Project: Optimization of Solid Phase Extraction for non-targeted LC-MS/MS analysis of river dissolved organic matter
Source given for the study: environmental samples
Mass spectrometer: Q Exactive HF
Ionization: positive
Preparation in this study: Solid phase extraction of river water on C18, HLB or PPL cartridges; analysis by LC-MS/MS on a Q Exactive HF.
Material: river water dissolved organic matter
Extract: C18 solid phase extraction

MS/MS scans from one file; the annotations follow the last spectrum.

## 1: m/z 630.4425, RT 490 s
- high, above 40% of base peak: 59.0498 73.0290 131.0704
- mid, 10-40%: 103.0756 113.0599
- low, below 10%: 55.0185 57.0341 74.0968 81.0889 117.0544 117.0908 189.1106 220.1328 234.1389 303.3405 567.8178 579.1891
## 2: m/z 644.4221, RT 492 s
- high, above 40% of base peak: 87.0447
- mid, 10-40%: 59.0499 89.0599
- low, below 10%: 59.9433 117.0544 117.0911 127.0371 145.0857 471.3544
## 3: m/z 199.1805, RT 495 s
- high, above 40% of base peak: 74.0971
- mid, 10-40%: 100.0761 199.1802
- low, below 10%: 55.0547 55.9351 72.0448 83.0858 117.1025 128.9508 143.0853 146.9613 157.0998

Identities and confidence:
1 (630.4425): Likely formula C30H60O12 ([M+NH4]+, ion C30H64NO12+).
Fragment ions: 220.1328 C13H18NO2+ | 131.0704 C6H11O3+ | 117.0908 C6H13O2+ | 113.0599 C6H9O2+ | 103.0756 C5H11O2+ | 73.0290 C3H5O2+ | 59.0498 C3H7O+ | 57.0341 C3H5O+
Ranked candidates for C30H60O12 [M+NH4]+: CC(O)COC(C)COC(C)COC(C)COC(C)COC(C)COC(C)COC(C)COC(C)COC(C)C(=O)O (in silico) (0.11) | CC(O)COC(C)COC(C)COC(C)COC(C)COC(C)COC(C)COC(C)COC(C)COCCC(=O)O (0.04) | something else (0.85)
2 (644.4221): Likely formula C30H58O13 ([M+NH4]+, ion C30H62NO13+).
Fragment ions: 145.0857 C7H13O3+ | 117.0911 C6H13O2+ | 117.0544 C5H9O3+ | 89.0599 C4H9O2+ | 87.0447 C4H7O2+ | 59.0499 C3H7O+
3 (199.1805): Likely formula C11H22N2O ([M+H]+, ion C11H23N2O+).
Fragment ions: 199.1802 precursor | 117.1025 C5H13N2O+ loss of C6H10 | 100.0761 C5H10NO+ loss of C6H13N | 83.0858 C6H11+ | 74.0971 C4H12N+ | 72.0448 C3H6NO+
Ranked candidates for C11H22N2O [M+H]+: 3-cyclohexyl-1,1-diethylurea, CCN(CC)C(=O)NC1CCCCC1 (0.20) | something else (0.80)
